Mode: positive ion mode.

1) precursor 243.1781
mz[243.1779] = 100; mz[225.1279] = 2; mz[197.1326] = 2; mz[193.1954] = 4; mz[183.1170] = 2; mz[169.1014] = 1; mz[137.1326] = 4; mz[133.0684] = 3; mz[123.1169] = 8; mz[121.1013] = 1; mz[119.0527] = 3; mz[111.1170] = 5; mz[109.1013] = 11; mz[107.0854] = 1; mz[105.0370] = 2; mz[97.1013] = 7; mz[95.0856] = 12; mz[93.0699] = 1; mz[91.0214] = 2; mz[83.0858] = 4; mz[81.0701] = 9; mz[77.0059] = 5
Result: Composition C14H27OS+; not identified further. Estimated probability 0.90. Retention time: 600 s.
Fragment ions: m/z 243.1779 C14H27OS+ (precursor); m/z 193.1954 C14H25+ loss of H2OS; m/z 137.1326 C10H17+ loss of C4H10OS; m/z 133.0684 C6H13OS+ loss of C8H14; m/z 123.1169 C9H15+ loss of C5H12OS; m/z 121.1013 C9H13+ loss of C5H14OS; m/z 119.0527 C5H11OS+ loss of C9H16; m/z 111.1170 C8H15+ loss of C6H12OS; m/z 109.1013 C8H13+ loss of C6H14OS; m/z 107.0854 C8H11+ loss of C6H16OS; m/z 105.0370 C4H9OS+ loss of C10H18; m/z 97.1013 C7H13+ loss of C7H14OS; m/z 95.0856 C7H11+ loss of C7H16OS; m/z 93.0699 C7H9+ loss of C7H18OS; m/z 91.0214 C3H7OS+ loss of C11H20; m/z 83.0858 C6H11+ loss of C8H16OS; m/z 81.0701 C6H9+ loss of C8H18OS; m/z 77.0059 C2H5OS+ loss of C12H22

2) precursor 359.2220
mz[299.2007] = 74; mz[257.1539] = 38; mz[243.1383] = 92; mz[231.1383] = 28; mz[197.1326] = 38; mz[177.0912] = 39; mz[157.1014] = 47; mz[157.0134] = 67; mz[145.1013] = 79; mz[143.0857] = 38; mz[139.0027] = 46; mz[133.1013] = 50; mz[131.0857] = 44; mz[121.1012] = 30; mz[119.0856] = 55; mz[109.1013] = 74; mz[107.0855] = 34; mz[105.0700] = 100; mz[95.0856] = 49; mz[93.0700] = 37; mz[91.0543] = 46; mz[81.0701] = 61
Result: Composition C22H31O4+; not identified further. Estimated probability 1.00. Retention time: 617 s.
Fragment ions: m/z 299.2007 C20H27O2+ loss of C2H4O2; m/z 257.1539 C17H21O2+ loss of C5H10O2; m/z 243.1383 C16H19O2+ loss of C6H12O2; m/z 231.1383 C15H19O2+ loss of C7H12O2; m/z 197.1326 C15H17+ loss of C7H14O4; m/z 177.0912 C11H13O2+ loss of C11H18O2; m/z 157.1014 C12H13+; m/z 145.1013 C11H13+; m/z 143.0857 C11H11+; m/z 133.1013 C10H13+; m/z 131.0857 C10H11+; m/z 121.1012 C9H13+; m/z 119.0856 C9H11+; m/z 109.1013 C8H13+; m/z 107.0855 C8H11+; m/z 105.0700 C8H9+; m/z 95.0856 C7H11+; m/z 93.0700 C7H9+; m/z 91.0543 C7H7+; m/z 81.0701 C6H9+

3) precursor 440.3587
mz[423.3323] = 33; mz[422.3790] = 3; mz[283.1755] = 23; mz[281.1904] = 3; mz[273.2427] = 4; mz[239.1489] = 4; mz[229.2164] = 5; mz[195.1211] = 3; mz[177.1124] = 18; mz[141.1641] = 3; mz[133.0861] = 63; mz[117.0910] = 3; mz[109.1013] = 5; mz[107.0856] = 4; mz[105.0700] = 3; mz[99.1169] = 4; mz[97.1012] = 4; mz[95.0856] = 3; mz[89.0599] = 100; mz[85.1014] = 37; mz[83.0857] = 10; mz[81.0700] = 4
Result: Ion C22H50NO7+, likely [M+NH4]+ of C22H46O7; structure open. Estimated probability 0.99. Retention time: 614 s.
Chance of each structure for C22H46O7 [M+NH4]+: CCCCCCCCCCOCCOCCOCCOCCOCCOCCO: 44%; CC(C)CCCCCCCOCCOCCOCCOCCOCCOCCO: 5%; other: 51%
Fragment ions: m/z 423.3323 C22H47O7+ loss of NH3; m/z 283.1755 C12H27O7+ loss of C10H23N; m/z 239.1489 C10H23O6+; m/z 229.2164 C14H29O2+; m/z 177.1124 C8H17O4+; m/z 133.0861 C6H13O3+; m/z 109.1013 C8H13+; m/z 107.0856 C8H11+; m/z 89.0599 C4H9O2+; m/z 85.1014 C6H13+; m/z 83.0857 C6H11+

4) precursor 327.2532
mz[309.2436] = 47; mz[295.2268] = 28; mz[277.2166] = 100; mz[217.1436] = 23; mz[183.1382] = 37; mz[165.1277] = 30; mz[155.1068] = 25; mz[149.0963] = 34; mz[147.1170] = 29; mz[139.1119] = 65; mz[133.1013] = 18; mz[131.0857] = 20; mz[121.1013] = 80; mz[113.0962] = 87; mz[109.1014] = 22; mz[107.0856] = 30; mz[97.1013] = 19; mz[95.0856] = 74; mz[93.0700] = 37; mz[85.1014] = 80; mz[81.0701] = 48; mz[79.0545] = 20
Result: Ion C19H35O4+, likely [M+H]+ of C19H34O4; structure open. Estimated probability 0.95. Retention time: 610 s.
Fragment ions: m/z 309.2436 C19H33O3+ loss of H2O; m/z 295.2268 C18H31O3+ loss of CH4O; m/z 277.2166 C18H29O2+ loss of CH6O2; m/z 217.1436 C11H21O4+ loss of C8H14; m/z 183.1382 C11H19O2+ loss of C8H16O2; m/z 165.1277 C11H17O+ loss of C8H18O3; m/z 155.1068 C9H15O2+ loss of C10H20O2; m/z 149.0963 C10H13O+ loss of C9H22O3; m/z 147.1170 C11H15+ loss of C8H20O4; m/z 139.1119 C9H15O+ loss of C10H20O3; m/z 133.1013 C10H13+ loss of C9H22O4; m/z 131.0857 C10H11+ loss of C9H24O4; m/z 121.1013 C9H13+; m/z 113.0962 C7H13O+; m/z 109.1014 C8H13+; m/z 107.0856 C8H11+; m/z 97.1013 C7H13+; m/z 95.0856 C7H11+; m/z 93.0700 C7H9+; m/z 85.1014 C6H13+; m/z 81.0701 C6H9+; m/z 79.0545 C6H7+

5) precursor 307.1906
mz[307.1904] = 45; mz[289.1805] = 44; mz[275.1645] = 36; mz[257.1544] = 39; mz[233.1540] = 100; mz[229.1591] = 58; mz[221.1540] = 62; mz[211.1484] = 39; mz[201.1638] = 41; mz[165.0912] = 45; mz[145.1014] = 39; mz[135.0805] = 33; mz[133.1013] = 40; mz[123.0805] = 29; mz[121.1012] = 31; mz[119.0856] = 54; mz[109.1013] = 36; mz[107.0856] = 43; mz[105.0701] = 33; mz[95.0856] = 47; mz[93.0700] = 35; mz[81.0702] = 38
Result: Composition C18H27O4+; not identified further. Estimated probability 1.00. Retention time: 600 s.
Fragment ions: m/z 307.1904 C18H27O4+ (precursor); m/z 289.1805 C18H25O3+ loss of H2O; m/z 275.1645 C17H23O3+ loss of CH4O; m/z 257.1544 C17H21O2+ loss of CH6O2; m/z 233.1540 C15H21O2+ loss of C3H6O2; m/z 229.1591 C16H21O+ loss of C2H6O3; m/z 221.1540 C14H21O2+ loss of C4H6O2; m/z 211.1484 C16H19+ loss of C2H8O4; m/z 201.1638 C15H21+ loss of C3H6O4; m/z 165.0912 C10H13O2+ loss of C8H14O2; m/z 145.1014 C11H13+ loss of C7H14O4; m/z 135.0805 C9H11O+ loss of C9H16O3; m/z 133.1013 C10H13+ loss of C8H14O4; m/z 123.0805 C8H11O+ loss of C10H16O3; m/z 121.1012 C9H13+ loss of C9H14O4; m/z 119.0856 C9H11+ loss of C9H16O4; m/z 109.1013 C8H13+ loss of C10H14O4; m/z 107.0856 C8H11+; m/z 105.0701 C8H9+; m/z 95.0856 C7H11+; m/z 93.0700 C7H9+; m/z 81.0702 C6H9+

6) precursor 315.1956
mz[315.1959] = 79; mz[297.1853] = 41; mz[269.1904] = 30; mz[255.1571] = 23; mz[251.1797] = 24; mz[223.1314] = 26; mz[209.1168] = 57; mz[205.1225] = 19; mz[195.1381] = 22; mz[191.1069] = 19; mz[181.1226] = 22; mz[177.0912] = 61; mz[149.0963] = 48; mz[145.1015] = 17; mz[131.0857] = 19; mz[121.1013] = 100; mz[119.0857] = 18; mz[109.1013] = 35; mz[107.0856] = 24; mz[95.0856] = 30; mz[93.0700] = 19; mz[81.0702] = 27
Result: Composition C20H27O3+; not identified further. Estimated probability 1.00. Retention time: 595 s.
Fragment ions: m/z 315.1959 C20H27O3+ (precursor); m/z 297.1853 C20H25O2+ loss of H2O; m/z 269.1904 C19H25O+ loss of CH2O2; m/z 251.1797 C19H23+ loss of CH2O2 + H2O; m/z 209.1168 C12H17O3+ loss of C8H10; m/z 205.1225 C13H17O2+ loss of C7H10O; m/z 195.1381 C12H19O2+ loss of C8H8O; m/z 191.1069 C12H15O2+ loss of C8H12O; m/z 181.1226 C11H17O2+ loss of C9H10O; m/z 177.0912 C11H13O2+ loss of C9H14O; m/z 149.0963 C10H13O+ loss of C10H14O2; m/z 145.1015 C11H13+ loss of C9H14O3; m/z 131.0857 C10H11+ loss of C10H16O3; m/z 121.1013 C9H13+ loss of C11H14O3; m/z 119.0857 C9H11+ loss of C11H16O3; m/z 109.1013 C8H13+; m/z 107.0856 C8H11+; m/z 95.0856 C7H11+; m/z 93.0700 C7H9+; m/z 81.0702 C6H9+

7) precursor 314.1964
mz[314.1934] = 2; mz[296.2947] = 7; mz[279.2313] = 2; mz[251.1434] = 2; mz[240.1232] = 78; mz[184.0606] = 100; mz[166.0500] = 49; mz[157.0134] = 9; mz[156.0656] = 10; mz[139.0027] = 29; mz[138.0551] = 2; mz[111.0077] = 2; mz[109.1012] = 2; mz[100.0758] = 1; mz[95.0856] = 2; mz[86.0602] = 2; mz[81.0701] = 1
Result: Composition C16H28NO5+; not identified further. Estimated probability 0.96. Retention time: 585 s.
Fragment ions: m/z 314.1934 C16H28NO5+ (precursor); m/z 240.1232 C12H18NO4+ loss of C4H10O; m/z 184.0606 C8H10NO4+ loss of C8H18O; m/z 166.0500 C8H8NO3+ loss of C8H20O2; m/z 157.0134 C6H5O5+ loss of C10H23N; m/z 156.0656 C7H10NO3+ loss of C9H18O2

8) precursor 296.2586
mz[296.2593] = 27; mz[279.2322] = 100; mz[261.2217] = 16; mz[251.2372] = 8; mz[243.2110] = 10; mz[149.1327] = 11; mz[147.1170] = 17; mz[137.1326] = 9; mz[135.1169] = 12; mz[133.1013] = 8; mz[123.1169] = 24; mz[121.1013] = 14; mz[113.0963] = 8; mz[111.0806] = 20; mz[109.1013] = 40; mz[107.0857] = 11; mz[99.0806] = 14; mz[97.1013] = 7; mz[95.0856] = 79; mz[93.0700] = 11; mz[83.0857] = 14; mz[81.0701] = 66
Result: Composition C18H34NO2+; not identified further. Estimated probability 1.00. Retention time: 613 s.
Fragment ions: m/z 296.2593 C18H34NO2+ (precursor); m/z 279.2322 C18H31O2+ loss of NH3; m/z 261.2217 C18H29O+ loss of H2O + NH3; m/z 251.2372 C17H31O+ loss of CH3NO; m/z 243.2110 C18H27+ loss of 2 H2O + NH3; m/z 149.1327 C11H17+ loss of C7H17NO2; m/z 147.1170 C11H15+ loss of C7H19NO2; m/z 137.1326 C10H17+ loss of C8H17NO2; m/z 135.1169 C10H15+ loss of C8H19NO2; m/z 133.1013 C10H13+ loss of C8H21NO2; m/z 123.1169 C9H15+ loss of C9H19NO2; m/z 121.1013 C9H13+ loss of C9H21NO2; m/z 113.0963 C7H13O+ loss of C11H21NO; m/z 111.0806 C7H11O+ loss of C11H23NO; m/z 109.1013 C8H13+ loss of C10H21NO2; m/z 107.0857 C8H11+ loss of C10H23NO2; m/z 99.0806 C6H11O+ loss of C12H23NO; m/z 97.1013 C7H13+ loss of C11H21NO2; m/z 95.0856 C7H11+; m/z 93.0700 C7H9+; m/z 83.0857 C6H11+; m/z 81.0701 C6H9+

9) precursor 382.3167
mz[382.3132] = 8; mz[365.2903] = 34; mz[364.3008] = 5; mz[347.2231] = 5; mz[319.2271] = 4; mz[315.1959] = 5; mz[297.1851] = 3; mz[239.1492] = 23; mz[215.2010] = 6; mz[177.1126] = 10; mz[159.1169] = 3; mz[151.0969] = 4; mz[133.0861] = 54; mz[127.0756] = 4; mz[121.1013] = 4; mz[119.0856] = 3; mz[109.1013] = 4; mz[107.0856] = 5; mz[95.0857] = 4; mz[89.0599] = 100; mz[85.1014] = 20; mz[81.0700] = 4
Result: Ion C19H44NO6+, likely [M+NH4]+ of C19H40O6; structure open. Estimated probability 0.97. Retention time: 607 s.
Chance of each structure for C19H40O6 [M+NH4]+: 3,6,9,12,15-Pentaoxatetracosan-1-ol, CCCCCCCCCOCCOCCOCCOCCOCCO: 30%; CC(C)CCCCCCOCCOCCOCCOCCOCCO: 5%; CCCCCC(C)CCOCCOCCOCCOCCOCCO: 3%; other: 62%
Fragment ions: m/z 382.3132 C19H44NO6+ (precursor); m/z 365.2903 C19H41O6+ loss of NH3; m/z 239.1492 C10H23O6+ loss of C9H21N; m/z 177.1126 C8H17O4+; m/z 151.0969 C6H15O4+; m/z 133.0861 C6H13O3+; m/z 109.1013 C8H13+; m/z 107.0856 C8H11+; m/z 95.0857 C7H11+; m/z 89.0599 C4H9O2+; m/z 85.1014 C6H13+; m/z 81.0700 C6H9+

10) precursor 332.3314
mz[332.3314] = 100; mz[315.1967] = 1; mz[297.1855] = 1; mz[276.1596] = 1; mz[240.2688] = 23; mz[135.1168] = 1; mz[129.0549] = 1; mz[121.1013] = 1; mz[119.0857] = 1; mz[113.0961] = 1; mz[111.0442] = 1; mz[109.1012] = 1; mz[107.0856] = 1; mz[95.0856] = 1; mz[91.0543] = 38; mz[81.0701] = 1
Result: Composition C23H42N+; not identified further. Estimated probability 1.00. Retention time: 613 s.
Fragment ions: m/z 332.3314 C23H42N+ (precursor); m/z 240.2688 C16H34N+ loss of C7H8; m/z 91.0543 C7H7+

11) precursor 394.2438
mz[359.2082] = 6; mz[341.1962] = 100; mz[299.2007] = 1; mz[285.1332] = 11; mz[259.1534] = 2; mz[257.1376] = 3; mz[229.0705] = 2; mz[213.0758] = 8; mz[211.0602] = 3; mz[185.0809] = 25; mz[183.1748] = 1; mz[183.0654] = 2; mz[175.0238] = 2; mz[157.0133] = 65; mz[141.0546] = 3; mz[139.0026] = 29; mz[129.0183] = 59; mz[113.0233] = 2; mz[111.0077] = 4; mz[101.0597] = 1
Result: Ion C18H36NO8+, likely [M+NH4]+ of C18H32O8; structure open. Estimated probability 1.00. Retention time: 583 s.
Fragment ions: m/z 341.1962 C18H29O6+ loss of 2 H2O + NH3; m/z 213.0758 C10H13O5+ loss of C8H23NO3; m/z 185.0809 C9H13O4+; m/z 157.0133 C6H5O5+; m/z 129.0183 C5H5O4+; m/z 111.0077 C5H3O3+

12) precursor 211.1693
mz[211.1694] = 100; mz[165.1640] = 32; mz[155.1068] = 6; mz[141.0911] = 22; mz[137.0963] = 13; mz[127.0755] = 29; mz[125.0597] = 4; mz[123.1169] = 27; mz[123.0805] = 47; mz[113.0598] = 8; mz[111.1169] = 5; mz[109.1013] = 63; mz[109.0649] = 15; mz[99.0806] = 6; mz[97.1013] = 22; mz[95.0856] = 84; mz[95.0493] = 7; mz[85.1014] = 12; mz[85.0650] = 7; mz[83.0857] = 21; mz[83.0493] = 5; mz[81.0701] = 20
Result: Ion C13H23O2+, likely [M+H]+ of C13H22O2; structure open. Estimated probability 0.99. Retention time: 611 s.
Fragment ions: m/z 211.1694 C13H23O2+ (precursor); m/z 165.1640 C12H21+ loss of CH2O2; m/z 155.1068 C9H15O2+ loss of C4H8; m/z 141.0911 C8H13O2+ loss of C5H10; m/z 137.0963 C9H13O+ loss of C4H10O; m/z 127.0755 C7H11O2+ loss of C6H12; m/z 125.0597 C7H9O2+ loss of C6H14; m/z 123.1169 C9H15+ loss of C4H8O2; m/z 123.0805 C8H11O+ loss of C5H12O; m/z 113.0598 C6H9O2+ loss of C7H14; m/z 111.1169 C8H15+ loss of C5H8O2; m/z 109.1013 C8H13+ loss of C5H10O2; m/z 109.0649 C7H9O+ loss of C6H14O; m/z 99.0806 C6H11O+ loss of C7H12O; m/z 97.1013 C7H13+ loss of C6H10O2; m/z 95.0856 C7H11+ loss of C6H12O2; m/z 95.0493 C6H7O+ loss of C7H16O; m/z 85.1014 C6H13+ loss of C7H10O2; m/z 85.0650 C5H9O+ loss of C8H14O; m/z 83.0857 C6H11+ loss of C7H12O2; m/z 83.0493 C5H7O+ loss of C8H16O; m/z 81.0701 C6H9+ loss of C7H14O2

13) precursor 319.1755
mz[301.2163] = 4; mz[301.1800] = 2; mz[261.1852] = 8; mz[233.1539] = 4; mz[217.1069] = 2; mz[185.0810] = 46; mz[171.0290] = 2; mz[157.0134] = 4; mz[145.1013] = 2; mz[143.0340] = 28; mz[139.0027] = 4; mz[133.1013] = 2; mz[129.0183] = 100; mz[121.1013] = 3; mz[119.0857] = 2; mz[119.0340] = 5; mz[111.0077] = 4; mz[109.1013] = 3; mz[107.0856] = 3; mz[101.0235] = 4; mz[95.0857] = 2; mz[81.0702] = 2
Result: Ion C15H27O7+, likely [M+H]+ of C15H26O7; structure open. Estimated probability 0.97. Retention time: 599 s.
Chance of each structure for C15H26O7 [M+H]+: CCCCOC(=O)CC(O)(CC(=O)OCCCC)C(=O)OC (in silico): 12%; CCCCOC(=O)CC(O)(CC(=O)OC)C(=O)OCCCC (in silico): 7%; CCCCOC(CC(=O)OC)(CC(=O)OCCC)C(=O)OC: 3%; other: 78%
Fragment ions: m/z 185.0810 C9H13O4+ loss of C6H14O3; m/z 157.0134 C6H5O5+ loss of C9H22O2; m/z 143.0340 C6H7O4+ loss of C9H20O3; m/z 129.0183 C5H5O4+ loss of C10H22O3; m/z 119.0340 C4H7O4+

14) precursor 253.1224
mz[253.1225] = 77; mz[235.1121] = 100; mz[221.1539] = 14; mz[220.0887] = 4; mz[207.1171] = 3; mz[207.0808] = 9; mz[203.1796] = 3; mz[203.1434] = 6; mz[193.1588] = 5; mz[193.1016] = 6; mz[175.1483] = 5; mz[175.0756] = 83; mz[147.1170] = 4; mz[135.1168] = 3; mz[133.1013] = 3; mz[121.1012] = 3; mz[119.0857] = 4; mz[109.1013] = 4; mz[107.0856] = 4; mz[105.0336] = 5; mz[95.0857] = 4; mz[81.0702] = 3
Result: Ion C17H17O2+, likely [M+H]+ of C17H16O2; structure open. Estimated probability 0.93. Retention time: 593 s.
Fragment ions: m/z 253.1225 C17H17O2+ (precursor); m/z 235.1121 C17H15O+ loss of H2O; m/z 207.0808 C15H11O+ loss of C2H6O; m/z 193.1016 C15H13+ loss of C2H4O2; m/z 175.0756 C11H11O2+ loss of C6H6; m/z 119.0857 C9H11+ loss of C8H6O2; m/z 105.0336 C7H5O+ loss of C10H12O; m/z 95.0857 C7H11+ loss of C10H6O2

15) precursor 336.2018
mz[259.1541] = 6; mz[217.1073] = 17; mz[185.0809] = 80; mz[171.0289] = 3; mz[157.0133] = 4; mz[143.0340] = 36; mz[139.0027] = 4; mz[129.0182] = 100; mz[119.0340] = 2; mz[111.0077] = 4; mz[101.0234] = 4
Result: Ion C15H30NO7+, likely [M+NH4]+ of C15H26O7; structure open. Likely class: Carboxylic acids and derivatives. Estimated probability 1.00. Retention time: 592 s.
Chance of each structure for C15H26O7 [M+NH4]+: CCCCOC(=O)CC(O)(CC(=O)OCCCC)C(=O)OC (in silico): 8%; CCCCOC(=O)CC(O)(CC(=O)OC)C(=O)OCCCC (in silico): 4%; other: 88%
Fragment ions: m/z 259.1541 C13H23O5+ loss of C2H7NO2; m/z 217.1073 C10H17O5+ loss of C5H13NO2; m/z 157.0133 C6H5O5+ loss of C9H25NO2; m/z 143.0340 C6H7O4+ loss of C9H23NO3; m/z 129.0182 C5H5O4+; m/z 111.0077 C5H3O3+; m/z 101.0234 C4H5O3+

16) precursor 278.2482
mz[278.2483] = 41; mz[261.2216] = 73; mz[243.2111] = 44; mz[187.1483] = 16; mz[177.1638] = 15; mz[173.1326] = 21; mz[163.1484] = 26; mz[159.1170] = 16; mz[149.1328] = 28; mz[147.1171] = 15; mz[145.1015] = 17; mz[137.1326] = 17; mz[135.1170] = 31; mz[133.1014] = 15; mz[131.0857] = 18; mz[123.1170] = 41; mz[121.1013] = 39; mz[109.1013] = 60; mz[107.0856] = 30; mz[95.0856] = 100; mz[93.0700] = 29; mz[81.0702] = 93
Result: Composition C18H32NO+; not identified further. Estimated probability 0.96. Retention time: 620 s.
Fragment ions: m/z 278.2483 C18H32NO+ (precursor); m/z 261.2216 C18H29O+ loss of NH3; m/z 243.2111 C18H27+ loss of H2O + NH3; m/z 177.1638 C13H21+ loss of C5H11NO; m/z 163.1484 C12H19+ loss of C6H13NO; m/z 149.1328 C11H17+ loss of C7H15NO; m/z 147.1171 C11H15+ loss of C7H17NO; m/z 145.1015 C11H13+ loss of C7H19NO; m/z 137.1326 C10H17+ loss of C8H15NO; m/z 135.1170 C10H15+ loss of C8H17NO; m/z 133.1014 C10H13+ loss of C8H19NO; m/z 131.0857 C10H11+ loss of C8H21NO; m/z 123.1170 C9H15+ loss of C9H17NO; m/z 121.1013 C9H13+ loss of C9H19NO; m/z 109.1013 C8H13+ loss of C10H19NO; m/z 107.0856 C8H11+ loss of C10H21NO; m/z 95.0856 C7H11+ loss of C11H21NO; m/z 93.0700 C7H9+ loss of C11H23NO; m/z 81.0702 C6H9+ loss of C12H23NO

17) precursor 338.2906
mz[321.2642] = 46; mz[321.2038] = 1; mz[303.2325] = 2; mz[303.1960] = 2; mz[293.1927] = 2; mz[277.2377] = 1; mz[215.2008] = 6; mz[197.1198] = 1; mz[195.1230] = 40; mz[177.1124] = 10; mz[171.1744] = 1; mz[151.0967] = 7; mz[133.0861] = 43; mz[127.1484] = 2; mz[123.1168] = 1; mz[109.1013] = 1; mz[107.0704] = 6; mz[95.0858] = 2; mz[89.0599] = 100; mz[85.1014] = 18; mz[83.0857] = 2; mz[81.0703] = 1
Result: Ion C17H40NO5+, likely [M+NH4]+ of C17H36O5; structure open. Likely class: Organooxygen compounds. Estimated probability 1.00. Retention time: 607 s.
Chance of each structure for C17H36O5 [M+NH4]+: 2-[2-[2-(2-nonoxyethoxy)ethoxy]ethoxy]ethanol, CCCCCCCCCOCCOCCOCCOCCO: 34%; 2-[2-[2-[2-(7-methyloctoxy)ethoxy]ethoxy]ethoxy]ethanol, CC(C)CCCCCCOCCOCCOCCOCCO: 6%; other: 60%
Fragment ions: m/z 321.2642 C17H37O5+ loss of NH3; m/z 195.1230 C8H19O5+ loss of C9H21N; m/z 151.0967 C6H15O4+ loss of C11H25NO; m/z 107.0704 C4H11O3+; m/z 85.1014 C6H13+

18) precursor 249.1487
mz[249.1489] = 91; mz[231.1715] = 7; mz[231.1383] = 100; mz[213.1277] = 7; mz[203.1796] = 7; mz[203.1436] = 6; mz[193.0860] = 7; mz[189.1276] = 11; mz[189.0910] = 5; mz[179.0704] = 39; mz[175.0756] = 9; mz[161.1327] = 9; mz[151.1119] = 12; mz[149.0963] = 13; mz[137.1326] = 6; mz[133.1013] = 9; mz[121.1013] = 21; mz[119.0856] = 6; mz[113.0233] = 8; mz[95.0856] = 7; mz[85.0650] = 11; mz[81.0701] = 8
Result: Ion C15H21O3+, likely [M+H]+ of C15H20O3; structure open. Estimated probability 0.76. Retention time: 591 s.
Fragment ions: m/z 249.1489 C15H21O3+ (precursor); m/z 231.1383 C15H19O2+ loss of H2O; m/z 213.1277 C15H17O+ loss of 2 H2O; m/z 203.1436 C14H19O+ loss of CH2O2; m/z 193.0860 C11H13O3+ loss of C4H8; m/z 189.1276 C13H17O+ loss of C2H4O2; m/z 189.0910 C12H13O2+ loss of C3H8O; m/z 179.0704 C10H11O3+ loss of C5H10; m/z 175.0756 C11H11O2+ loss of C4H10O; m/z 161.1327 C12H17+ loss of C3H4O3; m/z 151.1119 C10H15O+ loss of C5H6O2; m/z 149.0963 C10H13O+ loss of C5H8O2; m/z 137.1326 C10H17+ loss of C5H4O3; m/z 133.1013 C10H13+ loss of C5H8O3; m/z 121.1013 C9H13+ loss of C6H8O3; m/z 119.0856 C9H11+ loss of C6H10O3; m/z 113.0233 C5H5O3+ loss of C10H16; m/z 95.0856 C7H11+ loss of C8H10O3; m/z 85.0650 C5H9O+ loss of C10H12O2; m/z 81.0701 C6H9+ loss of C9H12O3

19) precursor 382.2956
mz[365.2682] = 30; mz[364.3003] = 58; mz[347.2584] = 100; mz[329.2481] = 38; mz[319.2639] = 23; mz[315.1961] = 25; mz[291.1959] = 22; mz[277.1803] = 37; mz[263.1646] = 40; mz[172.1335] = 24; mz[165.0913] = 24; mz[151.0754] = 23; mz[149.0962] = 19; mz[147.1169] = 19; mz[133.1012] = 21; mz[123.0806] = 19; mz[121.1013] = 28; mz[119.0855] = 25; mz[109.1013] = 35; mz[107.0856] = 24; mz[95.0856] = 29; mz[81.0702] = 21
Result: Composition C22H40NO4+; not identified further. Estimated probability 0.99. Retention time: 596 s.
Fragment ions: m/z 365.2682 C22H37O4+ loss of NH3; m/z 347.2584 C22H35O3+ loss of H2O + NH3; m/z 329.2481 C22H33O2+ loss of 2 H2O + NH3; m/z 319.2639 C21H35O2+ loss of CH5NO2; m/z 172.1335 C9H18NO2+; m/z 165.0913 C10H13O2+; m/z 151.0754 C9H11O2+; m/z 149.0962 C10H13O+; m/z 147.1169 C11H15+; m/z 133.1012 C10H13+; m/z 123.0806 C8H11O+; m/z 121.1013 C9H13+; m/z 119.0855 C9H11+; m/z 109.1013 C8H13+; m/z 107.0856 C8H11+; m/z 95.0856 C7H11+; m/z 81.0702 C6H9+

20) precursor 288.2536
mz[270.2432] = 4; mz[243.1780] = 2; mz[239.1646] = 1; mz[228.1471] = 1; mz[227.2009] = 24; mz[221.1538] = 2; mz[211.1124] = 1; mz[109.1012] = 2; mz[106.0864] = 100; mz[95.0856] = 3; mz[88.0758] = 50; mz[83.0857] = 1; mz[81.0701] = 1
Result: Lauryl diethanolamide, CCCCCCCCCCCC(=O)N(CCO)CCO or a close isomer (C16H33NO3, [M+H]+). Estimated probability 0.99. Retention time: 588 s.
Chance of each structure for C16H33NO3 [M+H]+: Lauryl diethanolamide, CCCCCCCCCCCC(=O)N(CCO)CCO: 10%; other: 90%
Fragment ions: m/z 227.2009 C14H27O2+ loss of C2H7NO; m/z 106.0864 C4H12NO2+ loss of C12H22O; m/z 88.0758 C4H10NO+

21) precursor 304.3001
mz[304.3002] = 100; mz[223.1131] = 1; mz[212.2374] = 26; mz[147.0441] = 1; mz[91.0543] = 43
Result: Composition C21H38N+; not identified further. Likely class: Benzene and substituted derivatives. Estimated probability 1.00. Retention time: 595 s.
Fragment ions: m/z 304.3002 C21H38N+ (precursor); m/z 212.2374 C14H30N+ loss of C7H8; m/z 91.0543 C7H7+

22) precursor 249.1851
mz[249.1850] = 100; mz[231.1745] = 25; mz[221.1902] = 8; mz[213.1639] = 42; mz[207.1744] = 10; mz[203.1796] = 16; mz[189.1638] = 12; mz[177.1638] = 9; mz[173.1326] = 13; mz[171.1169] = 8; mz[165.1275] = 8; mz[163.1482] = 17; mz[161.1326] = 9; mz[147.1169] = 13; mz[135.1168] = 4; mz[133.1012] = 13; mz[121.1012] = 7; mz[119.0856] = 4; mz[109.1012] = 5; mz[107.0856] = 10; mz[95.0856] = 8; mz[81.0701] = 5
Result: Composition C16H25O2+; not identified further. Estimated probability 1.00. Retention time: 599 s.
Fragment ions: m/z 249.1850 C16H25O2+ (precursor); m/z 231.1745 C16H23O+ loss of H2O; m/z 221.1902 C15H25O+ loss of CO; m/z 213.1639 C16H21+ loss of 2 H2O; m/z 207.1744 C14H23O+ loss of C2H2O; m/z 203.1796 C15H23+ loss of CH2O2; m/z 189.1638 C14H21+ loss of C2H4O2; m/z 177.1638 C13H21+ loss of C3H4O2; m/z 173.1326 C13H17+ loss of C3H8O2; m/z 171.1169 C13H15+ loss of C3H10O2; m/z 165.1275 C11H17O+ loss of C5H8O; m/z 163.1482 C12H19+ loss of C4H6O2; m/z 161.1326 C12H17+ loss of C4H8O2; m/z 147.1169 C11H15+ loss of C5H10O2; m/z 135.1168 C10H15+ loss of C6H10O2; m/z 133.1012 C10H13+ loss of C6H12O2; m/z 121.1012 C9H13+ loss of C7H12O2; m/z 119.0856 C9H11+ loss of C7H14O2; m/z 109.1012 C8H13+ loss of C8H12O2; m/z 107.0856 C8H11+ loss of C8H14O2; m/z 95.0856 C7H11+ loss of C9H14O2; m/z 81.0701 C6H9+ loss of C10H16O2

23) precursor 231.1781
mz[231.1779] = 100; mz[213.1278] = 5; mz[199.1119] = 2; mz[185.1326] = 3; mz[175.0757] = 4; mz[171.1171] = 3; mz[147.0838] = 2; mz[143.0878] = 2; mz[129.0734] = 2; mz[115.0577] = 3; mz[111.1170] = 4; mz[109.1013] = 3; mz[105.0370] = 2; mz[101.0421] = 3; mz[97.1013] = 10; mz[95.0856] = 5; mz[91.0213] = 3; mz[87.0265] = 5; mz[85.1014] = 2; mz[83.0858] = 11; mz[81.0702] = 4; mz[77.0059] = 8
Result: Ion C13H27OS+, likely [M+H]+ of C13H26OS; structure open. Estimated probability 0.95. Retention time: 601 s.
Fragment ions: m/z 231.1779 C13H27OS+ (precursor); m/z 147.0838 C7H15OS+ loss of C6H12; m/z 129.0734 C7H13S+ loss of C6H14O; m/z 115.0577 C6H11S+ loss of C7H16O; m/z 111.1170 C8H15+ loss of C5H12OS; m/z 109.1013 C8H13+ loss of C5H14OS; m/z 105.0370 C4H9OS+ loss of C9H18; m/z 101.0421 C5H9S+ loss of C8H18O; m/z 97.1013 C7H13+ loss of C6H14OS; m/z 95.0856 C7H11+ loss of C6H16OS; m/z 91.0213 C3H7OS+ loss of C10H20; m/z 87.0265 C4H7S+ loss of C9H20O; m/z 85.1014 C6H13+ loss of C7H14OS; m/z 83.0858 C6H11+ loss of C7H16OS; m/z 81.0702 C6H9+ loss of C7H18OS; m/z 77.0059 C2H5OS+ loss of C11H22

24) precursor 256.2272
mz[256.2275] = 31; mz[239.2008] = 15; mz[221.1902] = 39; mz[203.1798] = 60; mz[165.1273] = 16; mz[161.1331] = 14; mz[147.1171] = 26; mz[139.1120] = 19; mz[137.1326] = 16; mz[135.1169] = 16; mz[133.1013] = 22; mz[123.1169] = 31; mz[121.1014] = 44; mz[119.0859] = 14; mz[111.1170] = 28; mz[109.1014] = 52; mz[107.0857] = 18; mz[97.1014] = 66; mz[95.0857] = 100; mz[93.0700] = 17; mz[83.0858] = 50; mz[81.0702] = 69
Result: Composition C15H30NO2+; not identified further. Estimated probability 0.99. Retention time: 614 s.
Fragment ions: m/z 256.2275 C15H30NO2+ (precursor); m/z 239.2008 C15H27O2+ loss of NH3; m/z 221.1902 C15H25O+ loss of H2O + NH3; m/z 203.1798 C15H23+ loss of 2 H2O + NH3; m/z 161.1331 C12H17+ loss of C3H13NO2; m/z 139.1120 C9H15O+ loss of C6H15NO; m/z 137.1326 C10H17+ loss of C5H13NO2; m/z 135.1169 C10H15+ loss of C5H15NO2; m/z 133.1013 C10H13+ loss of C5H17NO2; m/z 123.1169 C9H15+ loss of C6H15NO2; m/z 121.1014 C9H13+ loss of C6H17NO2; m/z 119.0859 C9H11+ loss of C6H19NO2; m/z 111.1170 C8H15+ loss of C7H15NO2; m/z 109.1014 C8H13+ loss of C7H17NO2; m/z 107.0857 C8H11+ loss of C7H19NO2; m/z 97.1014 C7H13+ loss of C8H17NO2; m/z 95.0857 C7H11+ loss of C8H19NO2; m/z 93.0700 C7H9+ loss of C8H21NO2; m/z 83.0858 C6H11+ loss of C9H19NO2; m/z 81.0702 C6H9+ loss of C9H21NO2

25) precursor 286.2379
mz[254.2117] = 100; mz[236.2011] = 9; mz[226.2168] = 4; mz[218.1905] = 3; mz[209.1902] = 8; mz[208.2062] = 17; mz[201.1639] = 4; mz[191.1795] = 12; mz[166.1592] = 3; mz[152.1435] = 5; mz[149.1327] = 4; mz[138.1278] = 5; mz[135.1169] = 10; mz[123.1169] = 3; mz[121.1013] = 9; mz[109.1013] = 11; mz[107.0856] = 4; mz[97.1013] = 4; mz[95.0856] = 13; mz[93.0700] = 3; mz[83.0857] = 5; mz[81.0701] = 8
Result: Composition C16H32NO3+; not identified further. Estimated probability 1.00. Retention time: 601 s.
Fragment ions: m/z 254.2117 C15H28NO2+ loss of CH4O; m/z 236.2011 C15H26NO+ loss of CH6O2; m/z 209.1902 C14H25O+ loss of C2H7NO2; m/z 208.2062 C14H26N+ loss of C2H6O3; m/z 191.1795 C14H23+ loss of C2H9NO3; m/z 152.1435 C10H18N+ loss of C6H14O3; m/z 138.1278 C9H16N+ loss of C7H16O3; m/z 135.1169 C10H15+ loss of C6H17NO3; m/z 121.1013 C9H13+ loss of C7H19NO3; m/z 109.1013 C8H13+ loss of C8H19NO3; m/z 107.0856 C8H11+ loss of C8H21NO3; m/z 97.1013 C7H13+ loss of C9H19NO3; m/z 95.0856 C7H11+ loss of C9H21NO3; m/z 83.0857 C6H11+; m/z 81.0701 C6H9+

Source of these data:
Source given for the study: environmental samples
Acquired on: Q Exactive
Study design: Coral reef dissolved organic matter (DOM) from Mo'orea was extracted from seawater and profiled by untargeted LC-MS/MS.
Setting: coral reef, Mo'orea
Method: Q Exactive LC-MS/MS, PPL extract
Material: seawater DOM (PPL extract)
Data set: Experimental and Environmental Metabolomics of Coral Reef DOM from Moorea, Polynesia (2019)
Keywords: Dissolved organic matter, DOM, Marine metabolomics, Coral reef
